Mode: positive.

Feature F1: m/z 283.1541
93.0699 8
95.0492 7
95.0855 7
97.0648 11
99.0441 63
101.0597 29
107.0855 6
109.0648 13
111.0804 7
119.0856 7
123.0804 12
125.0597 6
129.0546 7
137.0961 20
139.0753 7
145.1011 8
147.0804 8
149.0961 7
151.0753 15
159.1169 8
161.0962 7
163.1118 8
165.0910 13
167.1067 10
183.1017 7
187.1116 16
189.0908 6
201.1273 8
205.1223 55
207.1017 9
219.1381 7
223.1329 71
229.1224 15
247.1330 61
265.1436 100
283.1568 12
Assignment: Composition C15H23O5+; not identified further. Estimated probability 1.00. Elutes at 356 s.
Annotated peaks: 93.0699 = C7H9+; 95.0492 = C6H7O+; 95.0855 = C7H11+; 97.0648 = C6H9O+; 99.0441 = C5H7O2+; 101.0597 = C5H9O2+; 107.0855 = C8H11+; 109.0648 = C7H9O+; 111.0804 = C7H11O+; 119.0856 = C9H11+; 125.0597 = C7H9O2+; 129.0546 = C6H9O3+; 137.0961 = C9H13O+; 139.0753 = C8H11O2+; 145.1011 = C11H13+; 147.0804 = C10H11O+; 151.0753 = C9H11O2+; 159.1169 = C12H15+; 161.0962 = C11H13O+; 163.1118 = C11H15O+; 165.0910 = C10H13O2+; 167.1067 = C10H15O2+; 183.1017 = C10H15O3+; 187.1116 = C13H15O+ (loss of C2H8O4); 189.0908 = C12H13O2+ (loss of C3H10O3); 201.1273 = C14H17O+ (loss of CH6O4); 205.1223 = C13H17O2+ (loss of C2H6O3); 207.1017 = C12H15O3+ (loss of C3H8O2); 219.1381 = C14H19O2+ (loss of CH2O2 + H2O); 223.1329 = C13H19O3+ (loss of C2H4O2); 229.1224 = C15H17O2+ (loss of 3 H2O); 247.1330 = C15H19O3+ (loss of 2 H2O); 265.1436 = C15H21O4+ (loss of H2O); 283.1568 = C15H23O5+ (precursor)

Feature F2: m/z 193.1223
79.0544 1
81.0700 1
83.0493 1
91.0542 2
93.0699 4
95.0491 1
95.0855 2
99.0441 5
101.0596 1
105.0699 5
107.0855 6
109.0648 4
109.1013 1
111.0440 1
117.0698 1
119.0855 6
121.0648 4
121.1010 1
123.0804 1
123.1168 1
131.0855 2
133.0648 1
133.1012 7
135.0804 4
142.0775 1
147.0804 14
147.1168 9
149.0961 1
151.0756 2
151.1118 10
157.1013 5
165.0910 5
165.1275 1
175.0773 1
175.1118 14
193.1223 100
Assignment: Composition C12H17O2+; not identified further. Estimated probability 1.00. Elutes at 357 s.
Annotated peaks: 79.0544 = C6H7+; 81.0700 = C6H9+; 83.0493 = C5H7O+; 91.0542 = C7H7+; 93.0699 = C7H9+; 95.0491 = C6H7O+ (loss of C6H10O); 95.0855 = C7H11+ (loss of C5H6O2); 99.0441 = C5H7O2+ (loss of C7H10); 105.0699 = C8H9+ (loss of C4H8O2); 107.0855 = C8H11+ (loss of C4H6O2); 109.0648 = C7H9O+ (loss of C5H8O); 109.1013 = C8H13+ (loss of C4H4O2); 111.0440 = C6H7O2+ (loss of C6H10); 117.0698 = C9H9+ (loss of C3H8O2); 119.0855 = C9H11+ (loss of C3H6O2); 121.0648 = C8H9O+ (loss of C4H8O); 123.1168 = C9H15+ (loss of C3H2O2); 131.0855 = C10H11+ (loss of C2H6O2); 133.0648 = C9H9O+ (loss of C3H8O); 147.0804 = C10H11O+ (loss of C2H6O); 147.1168 = C11H15+ (loss of CH2O2); 151.0756 = C9H11O2+ (loss of C3H6); 151.1118 = C10H15O+ (loss of C2H2O); 157.1013 = C12H13+ (loss of 2 H2O); 165.0910 = C10H13O2+ (loss of C2H4); 165.1275 = C11H17O+ (loss of CO); 175.1118 = C12H15O+ (loss of H2O); 193.1223 = C12H17O2+ (precursor)

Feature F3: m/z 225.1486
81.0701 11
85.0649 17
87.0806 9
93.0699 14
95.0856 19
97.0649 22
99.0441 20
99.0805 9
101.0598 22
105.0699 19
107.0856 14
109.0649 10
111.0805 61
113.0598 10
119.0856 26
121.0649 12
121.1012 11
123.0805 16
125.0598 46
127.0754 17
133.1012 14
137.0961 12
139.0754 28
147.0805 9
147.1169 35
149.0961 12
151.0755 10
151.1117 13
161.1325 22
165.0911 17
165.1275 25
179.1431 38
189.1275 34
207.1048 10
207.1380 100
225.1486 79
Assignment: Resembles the [M+H-H2O]+ spectrum of 2-(6-hydroxy-6-methyloctyl)-2H-furan-5-one (CCC(C)(O)CCCCCC1C=CC(=O)O1, m/z 209.1536); the precursor differs by +O. 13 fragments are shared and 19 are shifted. Ion formula C13H21O3+. The link is tentative. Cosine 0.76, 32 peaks. Elutes at 359 s.
Annotated peaks: 81.0701 = C6H9+; 85.0649 = C5H9O+; 87.0806 = C5H11O+; 93.0699 = C7H9+; 95.0856 = C7H11+; 97.0649 = C6H9O+; 99.0441 = C5H7O2+; 99.0805 = C6H11O+; 105.0699 = C8H9+; 107.0856 = C8H11+; 109.0649 = C7H9O+; 111.0805 = C7H11O+; 113.0598 = C6H9O2+; 119.0856 = C9H11+; 121.0649 = C8H9O+; 125.0598 = C7H9O2+; 127.0754 = C7H11O2+ (loss of C6H10O); 137.0961 = C9H13O+ (loss of C4H8O2); 139.0754 = C8H11O2+ (loss of C5H10O); 147.0805 = C10H11O+ (loss of C3H10O2); 147.1169 = C11H15+ (loss of C2H6O3); 151.0755 = C9H11O2+ (loss of C4H10O); 151.1117 = C10H15O+ (loss of C3H6O2); 165.0911 = C10H13O2+ (loss of C3H8O); 165.1275 = C11H17O+ (loss of C2H4O2); 179.1431 = C12H19O+ (loss of CH2O2); 189.1275 = C13H17O+ (loss of 2 H2O); 207.1380 = C13H19O2+ (loss of H2O); 225.1486 = C13H21O3+ (precursor)

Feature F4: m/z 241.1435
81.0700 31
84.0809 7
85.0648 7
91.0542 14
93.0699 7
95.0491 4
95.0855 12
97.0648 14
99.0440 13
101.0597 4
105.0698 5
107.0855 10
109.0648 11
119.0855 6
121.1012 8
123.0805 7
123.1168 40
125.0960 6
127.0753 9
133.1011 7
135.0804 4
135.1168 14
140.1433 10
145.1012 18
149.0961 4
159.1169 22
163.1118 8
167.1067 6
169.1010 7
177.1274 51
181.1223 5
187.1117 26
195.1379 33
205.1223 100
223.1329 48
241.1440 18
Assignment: Composition C13H21O4+; not identified further. Estimated probability 1.00. Elutes at 359 s.
Annotated peaks: 81.0700 = C6H9+; 85.0648 = C5H9O+; 91.0542 = C7H7+; 93.0699 = C7H9+; 95.0491 = C6H7O+; 95.0855 = C7H11+; 97.0648 = C6H9O+; 99.0440 = C5H7O2+; 101.0597 = C5H9O2+; 105.0698 = C8H9+; 107.0855 = C8H11+; 109.0648 = C7H9O+; 119.0855 = C9H11+; 123.1168 = C9H15+; 125.0960 = C8H13O+; 127.0753 = C7H11O2+; 135.1168 = C10H15+; 145.1012 = C11H13+ (loss of C2H8O4); 159.1169 = C12H15+ (loss of CH6O4); 163.1118 = C11H15O+ (loss of C2H6O3); 167.1067 = C10H15O2+ (loss of C3H6O2); 169.1010 = C13H13+ (loss of H8O4); 177.1274 = C12H17O+ (loss of CH2O2 + H2O); 181.1223 = C11H17O2+ (loss of C2H4O2); 187.1117 = C13H15O+ (loss of 3 H2O); 195.1379 = C12H19O2+ (loss of CH2O2); 205.1223 = C13H17O2+ (loss of 2 H2O); 223.1329 = C13H19O3+ (loss of H2O); 241.1440 = C13H21O4+ (precursor)

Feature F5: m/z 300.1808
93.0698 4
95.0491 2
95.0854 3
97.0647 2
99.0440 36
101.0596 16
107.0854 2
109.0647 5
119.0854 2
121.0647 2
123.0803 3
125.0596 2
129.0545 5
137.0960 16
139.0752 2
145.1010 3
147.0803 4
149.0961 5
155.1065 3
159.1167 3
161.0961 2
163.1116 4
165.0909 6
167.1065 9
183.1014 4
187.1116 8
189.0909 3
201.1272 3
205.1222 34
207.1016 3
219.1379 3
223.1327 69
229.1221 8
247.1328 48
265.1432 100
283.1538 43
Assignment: C15H26NO5+; most likely C15H22O5 as [M+NH4]+. No structure assigned. Estimated probability 0.99. Elutes at 360 s.
Ranked candidates for C15H22O5 [M+NH4]+: 2,5,8,11,14-Pentadecanepentone, CC(=O)CCC(=O)CCC(=O)CCC(=O)CCC(C)=O 0.13; other 0.87
Annotated peaks: 99.0440 = C5H7O2+; 101.0596 = C5H9O2+; 109.0647 = C7H9O+; 129.0545 = C6H9O3+; 137.0960 = C9H13O+; 147.0803 = C10H11O+; 165.0909 = C10H13O2+; 167.1065 = C10H15O2+; 183.1014 = C10H15O3+; 187.1116 = C13H15O+; 205.1222 = C13H17O2+ (loss of C2H9NO3); 223.1327 = C13H19O3+ (loss of C2H7NO2); 229.1221 = C15H17O2+ (loss of H9NO3); 247.1328 = C15H19O3+ (loss of 2 H2O + NH3); 265.1432 = C15H21O4+ (loss of H2O + NH3); 283.1538 = C15H23O5+ (loss of NH3)

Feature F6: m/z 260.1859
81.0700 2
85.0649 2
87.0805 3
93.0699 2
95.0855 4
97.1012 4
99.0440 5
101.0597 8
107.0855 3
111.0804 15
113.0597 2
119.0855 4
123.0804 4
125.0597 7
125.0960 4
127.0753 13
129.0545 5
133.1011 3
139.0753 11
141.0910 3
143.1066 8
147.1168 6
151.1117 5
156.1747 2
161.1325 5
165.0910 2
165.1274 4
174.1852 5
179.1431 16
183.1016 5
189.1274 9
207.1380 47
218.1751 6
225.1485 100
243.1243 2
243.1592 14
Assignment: Composition C13H26NO4+; not identified further. Estimated probability 1.00. Elutes at 360 s.
Annotated peaks: 95.0855 = C7H11+; 99.0440 = C5H7O2+; 101.0597 = C5H9O2+; 111.0804 = C7H11O+; 125.0597 = C7H9O2+; 127.0753 = C7H11O2+; 129.0545 = C6H9O3+; 139.0753 = C8H11O2+; 143.1066 = C8H15O2+; 147.1168 = C11H15+; 151.1117 = C10H15O+; 161.1325 = C12H17+ (loss of CH9NO4); 174.1852 = C10H24NO+ (loss of C3H2O3); 179.1431 = C12H19O+ (loss of CH7NO3); 183.1016 = C10H15O3+ (loss of C3H11NO); 189.1274 = C13H17O+ (loss of H9NO3); 207.1380 = C13H19O2+ (loss of 2 H2O + NH3); 218.1751 = C11H24NO3+ (loss of C2H2O); 225.1485 = C13H21O3+ (loss of H2O + NH3); 243.1592 = C13H23O4+ (loss of NH3)

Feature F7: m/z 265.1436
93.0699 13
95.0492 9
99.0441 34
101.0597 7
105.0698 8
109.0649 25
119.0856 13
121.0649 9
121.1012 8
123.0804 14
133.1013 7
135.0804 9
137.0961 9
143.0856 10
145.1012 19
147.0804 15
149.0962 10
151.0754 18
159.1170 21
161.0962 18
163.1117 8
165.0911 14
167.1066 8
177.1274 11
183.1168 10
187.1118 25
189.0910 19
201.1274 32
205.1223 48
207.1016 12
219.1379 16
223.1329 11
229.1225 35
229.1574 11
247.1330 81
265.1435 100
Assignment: Composition C15H21O4+; not identified further. Estimated probability 1.00. Elutes at 360 s.
Annotated peaks: 93.0699 = C7H9+; 95.0492 = C6H7O+; 99.0441 = C5H7O2+; 101.0597 = C5H9O2+; 105.0698 = C8H9+; 109.0649 = C7H9O+; 119.0856 = C9H11+; 121.0649 = C8H9O+; 137.0961 = C9H13O+; 143.0856 = C11H11+; 145.1012 = C11H13+; 147.0804 = C10H11O+; 151.0754 = C9H11O2+; 159.1170 = C12H15+; 161.0962 = C11H13O+; 163.1117 = C11H15O+; 165.0911 = C10H13O2+; 167.1066 = C10H15O2+ (loss of C5H6O2); 177.1274 = C12H17O+ (loss of C3H4O3); 183.1168 = C14H15+ (loss of CH6O4); 187.1118 = C13H15O+ (loss of C2H6O3); 189.0910 = C12H13O2+ (loss of C3H8O2); 201.1274 = C14H17O+ (loss of CH2O2 + H2O); 205.1223 = C13H17O2+ (loss of C2H4O2); 207.1016 = C12H15O3+ (loss of C3H6O); 219.1379 = C14H19O2+ (loss of CH2O2); 223.1329 = C13H19O3+ (loss of C2H2O); 229.1225 = C15H17O2+ (loss of 2 H2O); 247.1330 = C15H19O3+ (loss of H2O); 265.1435 = C15H21O4+ (precursor)

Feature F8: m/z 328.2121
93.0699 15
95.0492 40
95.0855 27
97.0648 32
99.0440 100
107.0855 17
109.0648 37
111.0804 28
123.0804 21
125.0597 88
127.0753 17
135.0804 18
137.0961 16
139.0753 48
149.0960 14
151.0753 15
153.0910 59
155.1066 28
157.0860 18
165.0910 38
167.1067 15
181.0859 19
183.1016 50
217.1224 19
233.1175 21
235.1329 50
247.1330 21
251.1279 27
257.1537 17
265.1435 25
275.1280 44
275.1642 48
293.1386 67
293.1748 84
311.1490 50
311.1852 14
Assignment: C17H30NO5+; most likely C17H26O5 as [M+NH4]+. No structure assigned. Estimated probability 0.98. Elutes at 360 s.
Annotated peaks: 93.0699 = C7H9+; 95.0492 = C6H7O+; 95.0855 = C7H11+; 97.0648 = C6H9O+; 99.0440 = C5H7O2+; 107.0855 = C8H11+; 109.0648 = C7H9O+; 111.0804 = C7H11O+; 125.0597 = C7H9O2+; 127.0753 = C7H11O2+; 137.0961 = C9H13O+; 139.0753 = C8H11O2+; 151.0753 = C9H11O2+; 153.0910 = C9H13O2+; 155.1066 = C9H15O2+; 157.0860 = C8H13O3+; 165.0910 = C10H13O2+; 167.1067 = C10H15O2+; 181.0859 = C10H13O3+; 183.1016 = C10H15O3+; 217.1224 = C14H17O2+; 233.1175 = C14H17O3+ (loss of C3H13NO2); 235.1329 = C14H19O3+ (loss of C3H11NO2); 247.1330 = C15H19O3+ (loss of C2H11NO2); 251.1279 = C14H19O4+ (loss of C3H11NO); 257.1537 = C17H21O2+ (loss of H9NO3); 265.1435 = C15H21O4+ (loss of C2H9NO); 275.1642 = C17H23O3+ (loss of 2 H2O + NH3); 293.1748 = C17H25O4+ (loss of H2O + NH3); 311.1852 = C17H27O5+ (loss of NH3)

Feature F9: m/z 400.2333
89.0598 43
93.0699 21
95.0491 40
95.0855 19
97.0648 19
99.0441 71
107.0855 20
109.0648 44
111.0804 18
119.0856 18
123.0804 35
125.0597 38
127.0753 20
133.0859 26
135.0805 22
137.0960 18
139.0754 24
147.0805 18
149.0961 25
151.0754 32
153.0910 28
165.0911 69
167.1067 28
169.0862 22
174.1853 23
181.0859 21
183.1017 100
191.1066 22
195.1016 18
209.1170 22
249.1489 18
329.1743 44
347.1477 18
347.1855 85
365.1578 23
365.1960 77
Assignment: Composition C20H34NO7+; not identified further. Estimated probability 1.00. Elutes at 360 s.
Annotated peaks: 89.0598 = C4H9O2+; 93.0699 = C7H9+; 95.0491 = C6H7O+; 95.0855 = C7H11+; 97.0648 = C6H9O+; 99.0441 = C5H7O2+; 107.0855 = C8H11+; 109.0648 = C7H9O+; 111.0804 = C7H11O+; 119.0856 = C9H11+; 125.0597 = C7H9O2+; 127.0753 = C7H11O2+; 137.0960 = C9H13O+; 139.0754 = C8H11O2+; 147.0805 = C10H11O+; 151.0754 = C9H11O2+; 153.0910 = C9H13O2+; 165.0911 = C10H13O2+; 167.1067 = C10H15O2+; 169.0862 = C9H13O3+; 174.1853 = C10H24NO+; 181.0859 = C10H13O3+; 183.1017 = C10H15O3+; 191.1066 = C12H15O2+; 195.1016 = C11H15O3+; 209.1170 = C12H17O3+; 249.1489 = C15H21O3+; 329.1743 = C20H25O4+ (loss of H9NO3); 347.1855 = C20H27O5+ (loss of 2 H2O + NH3); 365.1960 = C20H29O6+ (loss of H2O + NH3)

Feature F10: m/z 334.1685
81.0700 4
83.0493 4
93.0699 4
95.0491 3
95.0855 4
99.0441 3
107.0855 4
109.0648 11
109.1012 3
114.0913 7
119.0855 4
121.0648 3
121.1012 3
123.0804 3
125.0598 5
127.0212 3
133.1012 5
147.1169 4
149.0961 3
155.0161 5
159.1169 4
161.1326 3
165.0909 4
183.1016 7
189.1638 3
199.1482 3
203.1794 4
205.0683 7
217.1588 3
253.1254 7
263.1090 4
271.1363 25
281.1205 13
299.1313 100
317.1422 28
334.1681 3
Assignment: C15H28NO5S+; most likely C15H24O5S as [M+NH4]+. No structure assigned. Estimated probability 0.97. Elutes at 361 s.
Annotated peaks: 81.0700 = C6H9+; 83.0493 = C5H7O+; 93.0699 = C7H9+; 95.0855 = C7H11+; 109.0648 = C7H9O+; 125.0598 = C7H9O2+; 155.0161 = C7H7O2S+; 165.0909 = C10H13O2+; 183.1016 = C10H15O3+; 205.0683 = C12H13OS+; 253.1254 = C14H21O2S+ (loss of CH7NO3); 271.1363 = C14H23O3S+ (loss of CH5NO2); 281.1205 = C15H21O3S+ (loss of 2 H2O + NH3); 299.1313 = C15H23O4S+ (loss of H2O + NH3); 317.1422 = C15H25O5S+ (loss of NH3); 334.1681 = C15H28NO5S+ (precursor)

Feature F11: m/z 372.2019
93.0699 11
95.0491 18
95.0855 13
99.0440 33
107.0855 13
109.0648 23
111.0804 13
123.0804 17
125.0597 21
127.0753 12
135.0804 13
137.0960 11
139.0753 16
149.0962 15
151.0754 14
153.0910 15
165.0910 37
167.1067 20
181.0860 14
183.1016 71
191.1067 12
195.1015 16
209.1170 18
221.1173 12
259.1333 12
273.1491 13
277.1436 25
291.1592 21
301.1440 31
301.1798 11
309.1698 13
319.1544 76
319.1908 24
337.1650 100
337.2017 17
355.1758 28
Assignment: C18H30NO7+; most likely C18H26O7 as [M+NH4]+. No structure assigned. Estimated probability 0.97. Elutes at 361 s.
Annotated peaks: 93.0699 = C7H9+; 95.0491 = C6H7O+; 95.0855 = C7H11+; 99.0440 = C5H7O2+; 107.0855 = C8H11+; 109.0648 = C7H9O+; 111.0804 = C7H11O+; 125.0597 = C7H9O2+; 127.0753 = C7H11O2+; 137.0960 = C9H13O+; 139.0753 = C8H11O2+; 151.0754 = C9H11O2+; 153.0910 = C9H13O2+; 165.0910 = C10H13O2+; 167.1067 = C10H15O2+; 181.0860 = C10H13O3+; 183.1016 = C10H15O3+; 191.1067 = C12H15O2+; 195.1015 = C11H15O3+; 209.1170 = C12H17O3+; 221.1173 = C13H17O3+; 259.1333 = C16H19O3+; 273.1491 = C17H21O3+ (loss of CH9NO4); 277.1436 = C16H21O4+ (loss of C2H9NO3); 291.1592 = C17H23O4+ (loss of CH7NO3); 301.1440 = C18H21O4+ (loss of H9NO3); 309.1698 = C17H25O5+ (loss of CH5NO2); 319.1544 = C18H23O5+ (loss of 2 H2O + NH3); 337.1650 = C18H25O6+ (loss of H2O + NH3); 355.1758 = C18H27O7+ (loss of NH3)

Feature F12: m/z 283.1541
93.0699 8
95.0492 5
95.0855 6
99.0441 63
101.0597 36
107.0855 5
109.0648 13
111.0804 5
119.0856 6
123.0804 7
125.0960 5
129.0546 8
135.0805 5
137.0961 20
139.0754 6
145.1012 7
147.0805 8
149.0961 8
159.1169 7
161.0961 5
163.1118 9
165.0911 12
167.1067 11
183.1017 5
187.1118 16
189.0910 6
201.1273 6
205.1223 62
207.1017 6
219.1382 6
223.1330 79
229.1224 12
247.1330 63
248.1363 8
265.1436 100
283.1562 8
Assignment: Composition C15H23O5+; not identified further. Estimated probability 1.00. Elutes at 362 s.
Annotated peaks: 93.0699 = C7H9+; 95.0492 = C6H7O+; 95.0855 = C7H11+; 99.0441 = C5H7O2+; 101.0597 = C5H9O2+; 107.0855 = C8H11+; 109.0648 = C7H9O+; 111.0804 = C7H11O+; 119.0856 = C9H11+; 125.0960 = C8H13O+; 129.0546 = C6H9O3+; 137.0961 = C9H13O+; 139.0754 = C8H11O2+; 145.1012 = C11H13+; 147.0805 = C10H11O+; 159.1169 = C12H15+; 161.0961 = C11H13O+; 163.1118 = C11H15O+; 165.0911 = C10H13O2+; 167.1067 = C10H15O2+; 183.1017 = C10H15O3+; 187.1118 = C13H15O+ (loss of C2H8O4); 189.0910 = C12H13O2+ (loss of C3H10O3); 201.1273 = C14H17O+ (loss of CH6O4); 205.1223 = C13H17O2+ (loss of C2H6O3); 207.1017 = C12H15O3+ (loss of C3H8O2); 219.1382 = C14H19O2+ (loss of CH2O2 + H2O); 223.1330 = C13H19O3+ (loss of C2H4O2); 229.1224 = C15H17O2+ (loss of 3 H2O); 247.1330 = C15H19O3+ (loss of 2 H2O); 265.1436 = C15H21O4+ (loss of H2O); 283.1562 = C15H23O5+ (precursor)

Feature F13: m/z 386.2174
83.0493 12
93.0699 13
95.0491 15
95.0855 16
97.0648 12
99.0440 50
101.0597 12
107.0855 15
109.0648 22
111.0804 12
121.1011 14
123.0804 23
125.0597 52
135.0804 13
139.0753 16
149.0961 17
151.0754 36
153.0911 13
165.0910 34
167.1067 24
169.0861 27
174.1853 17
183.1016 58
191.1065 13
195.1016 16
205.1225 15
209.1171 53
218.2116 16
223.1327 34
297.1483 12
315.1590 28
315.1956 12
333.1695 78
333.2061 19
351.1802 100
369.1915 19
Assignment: C19H32NO7+; most likely C19H28O7 as [M+NH4]+. No structure assigned. Estimated probability 0.95. Elutes at 362 s.
Annotated peaks: 83.0493 = C5H7O+; 93.0699 = C7H9+; 95.0491 = C6H7O+; 95.0855 = C7H11+; 97.0648 = C6H9O+; 99.0440 = C5H7O2+; 101.0597 = C5H9O2+; 107.0855 = C8H11+; 109.0648 = C7H9O+; 111.0804 = C7H11O+; 125.0597 = C7H9O2+; 139.0753 = C8H11O2+; 151.0754 = C9H11O2+; 153.0911 = C9H13O2+; 165.0910 = C10H13O2+; 167.1067 = C10H15O2+; 169.0861 = C9H13O3+; 174.1853 = C10H24NO+; 183.1016 = C10H15O3+; 191.1065 = C12H15O2+; 195.1016 = C11H15O3+; 205.1225 = C13H17O2+; 209.1171 = C12H17O3+; 218.2116 = C12H28NO2+; 223.1327 = C13H19O3+; 297.1483 = C19H21O3+ (loss of H11NO4); 315.1590 = C19H23O4+ (loss of H9NO3); 333.1695 = C19H25O5+ (loss of 2 H2O + NH3); 351.1802 = C19H27O6+ (loss of H2O + NH3); 369.1915 = C19H29O7+ (loss of NH3)

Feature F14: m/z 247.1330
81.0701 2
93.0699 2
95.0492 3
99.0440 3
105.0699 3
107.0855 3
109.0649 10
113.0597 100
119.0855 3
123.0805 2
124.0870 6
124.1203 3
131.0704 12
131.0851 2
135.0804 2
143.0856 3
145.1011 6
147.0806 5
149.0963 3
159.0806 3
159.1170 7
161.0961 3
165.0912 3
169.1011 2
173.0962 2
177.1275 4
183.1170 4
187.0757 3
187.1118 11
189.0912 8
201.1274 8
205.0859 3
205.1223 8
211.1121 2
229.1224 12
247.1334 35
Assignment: Composition C15H19O3+; not identified further. Estimated probability 1.00. Elutes at 362 s.
Annotated peaks: 109.0649 = C7H9O+; 113.0597 = C6H9O2+; 131.0704 = C6H11O3+; 145.1011 = C11H13+; 147.0806 = C10H11O+; 159.1170 = C12H15+ (loss of C3H4O3); 187.1118 = C13H15O+ (loss of C2H4O2); 189.0912 = C12H13O2+ (loss of C3H6O); 201.1274 = C14H17O+ (loss of CH2O2); 205.1223 = C13H17O2+ (loss of C2H2O); 229.1224 = C15H17O2+ (loss of H2O); 247.1334 = C15H19O3+ (precursor)

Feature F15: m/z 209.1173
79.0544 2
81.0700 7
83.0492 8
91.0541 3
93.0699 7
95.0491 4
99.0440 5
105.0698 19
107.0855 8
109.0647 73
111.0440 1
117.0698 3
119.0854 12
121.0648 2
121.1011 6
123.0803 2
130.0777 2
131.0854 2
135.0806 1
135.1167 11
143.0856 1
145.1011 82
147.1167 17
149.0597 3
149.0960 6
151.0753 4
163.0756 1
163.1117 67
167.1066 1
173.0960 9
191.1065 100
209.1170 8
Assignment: Composition C12H17O3+; not identified further. Estimated probability 1.00. Elutes at 365 s.
Annotated peaks: 81.0700 = C6H9+; 83.0492 = C5H7O+; 93.0699 = C7H9+; 99.0440 = C5H7O2+; 105.0698 = C8H9+; 107.0855 = C8H11+; 109.0647 = C7H9O+; 119.0854 = C9H11+ (loss of C3H6O3); 135.1167 = C10H15+ (loss of C2H2O3); 145.1011 = C11H13+ (loss of CH2O2 + H2O); 147.1167 = C11H15+ (loss of CH2O3); 163.1117 = C11H15O+ (loss of CH2O2); 173.0960 = C12H13O+ (loss of 2 H2O); 191.1065 = C12H15O2+ (loss of H2O); 209.1170 = C12H17O3+ (precursor)

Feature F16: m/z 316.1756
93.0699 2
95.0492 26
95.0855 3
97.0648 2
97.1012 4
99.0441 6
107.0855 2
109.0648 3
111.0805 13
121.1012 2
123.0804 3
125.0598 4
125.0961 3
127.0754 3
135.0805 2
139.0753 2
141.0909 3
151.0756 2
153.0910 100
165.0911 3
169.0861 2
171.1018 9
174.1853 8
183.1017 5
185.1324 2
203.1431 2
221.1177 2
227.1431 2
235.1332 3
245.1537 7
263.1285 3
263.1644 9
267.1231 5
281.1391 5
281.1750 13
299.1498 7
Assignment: C15H26NO6+; most likely C15H22O6 as [M+NH4]+. No structure assigned. Estimated probability 0.99. Elutes at 365 s.
Annotated peaks: 95.0492 = C6H7O+; 99.0441 = C5H7O2+; 111.0805 = C7H11O+; 125.0598 = C7H9O2+; 153.0910 = C9H13O2+; 171.1018 = C9H15O3+; 183.1017 = C10H15O3+; 267.1231 = C14H19O5+ (loss of CH7NO); 281.1391 = C15H21O5+ (loss of H2O + NH3); 299.1498 = C15H23O6+ (loss of NH3)

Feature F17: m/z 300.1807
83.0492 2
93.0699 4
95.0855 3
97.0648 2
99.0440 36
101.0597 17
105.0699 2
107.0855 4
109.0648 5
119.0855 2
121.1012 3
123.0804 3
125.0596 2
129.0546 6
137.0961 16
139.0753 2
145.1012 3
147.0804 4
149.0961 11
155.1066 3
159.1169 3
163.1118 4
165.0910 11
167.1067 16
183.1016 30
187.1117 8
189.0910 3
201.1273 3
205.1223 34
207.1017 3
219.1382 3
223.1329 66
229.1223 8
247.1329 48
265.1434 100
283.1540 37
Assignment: C15H26NO5+; most likely C15H22O5 as [M+NH4]+. No structure assigned. Estimated probability 0.99. Elutes at 366 s.
Ranked candidates for C15H22O5 [M+NH4]+: 2,5,8,11,14-Pentadecanepentone, CC(=O)CCC(=O)CCC(=O)CCC(=O)CCC(C)=O 0.13; other 0.87
Annotated peaks: 93.0699 = C7H9+; 99.0440 = C5H7O2+; 101.0597 = C5H9O2+; 109.0648 = C7H9O+; 129.0546 = C6H9O3+; 137.0961 = C9H13O+; 147.0804 = C10H11O+; 165.0910 = C10H13O2+; 167.1067 = C10H15O2+; 183.1016 = C10H15O3+; 187.1117 = C13H15O+; 205.1223 = C13H17O2+ (loss of C2H9NO3); 223.1329 = C13H19O3+ (loss of C2H7NO2); 229.1223 = C15H17O2+ (loss of H9NO3); 247.1329 = C15H19O3+ (loss of 2 H2O + NH3); 265.1434 = C15H21O4+ (loss of H2O + NH3); 283.1540 = C15H23O5+ (loss of NH3)

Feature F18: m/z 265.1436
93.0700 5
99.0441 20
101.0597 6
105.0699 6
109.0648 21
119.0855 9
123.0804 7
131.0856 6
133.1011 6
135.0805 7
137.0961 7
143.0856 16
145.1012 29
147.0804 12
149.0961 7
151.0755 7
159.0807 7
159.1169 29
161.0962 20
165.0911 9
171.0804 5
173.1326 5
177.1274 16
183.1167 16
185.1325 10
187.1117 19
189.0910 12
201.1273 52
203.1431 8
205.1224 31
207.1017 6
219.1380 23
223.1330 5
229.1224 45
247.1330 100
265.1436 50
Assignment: Composition C15H21O4+; not identified further. Estimated probability 1.00. Elutes at 366 s.
Annotated peaks: 93.0700 = C7H9+; 99.0441 = C5H7O2+; 101.0597 = C5H9O2+; 105.0699 = C8H9+; 109.0648 = C7H9O+; 119.0855 = C9H11+; 131.0856 = C10H11+; 137.0961 = C9H13O+; 143.0856 = C11H11+; 145.1012 = C11H13+; 147.0804 = C10H11O+; 151.0755 = C9H11O2+; 159.0807 = C11H11O+; 159.1169 = C12H15+; 161.0962 = C11H13O+; 165.0911 = C10H13O2+; 171.0804 = C12H11O+ (loss of C3H10O3); 173.1326 = C13H17+ (loss of C2H4O4); 177.1274 = C12H17O+ (loss of C3H4O3); 183.1167 = C14H15+ (loss of CH6O4); 185.1325 = C14H17+ (loss of CH4O4); 187.1117 = C13H15O+ (loss of C2H6O3); 189.0910 = C12H13O2+ (loss of C3H8O2); 201.1273 = C14H17O+ (loss of CH2O2 + H2O); 203.1431 = C14H19O+ (loss of CH2O3); 205.1224 = C13H17O2+ (loss of C2H4O2); 207.1017 = C12H15O3+ (loss of C3H6O); 219.1380 = C14H19O2+ (loss of CH2O2); 223.1330 = C13H19O3+ (loss of C2H2O); 229.1224 = C15H17O2+ (loss of 2 H2O); 247.1330 = C15H19O3+ (loss of H2O); 265.1436 = C15H21O4+ (precursor)

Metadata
Source given for the study: environmental samples
MS platform: Q Exactive
Study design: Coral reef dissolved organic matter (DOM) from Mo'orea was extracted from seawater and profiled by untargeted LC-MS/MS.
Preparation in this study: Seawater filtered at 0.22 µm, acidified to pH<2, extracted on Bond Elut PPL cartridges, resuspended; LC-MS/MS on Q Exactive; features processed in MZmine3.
Method: Q Exactive LC-MS/MS, PPL extract
Setting: coral reef, Mo'orea
Material: seawater DOM (PPL extract)
Data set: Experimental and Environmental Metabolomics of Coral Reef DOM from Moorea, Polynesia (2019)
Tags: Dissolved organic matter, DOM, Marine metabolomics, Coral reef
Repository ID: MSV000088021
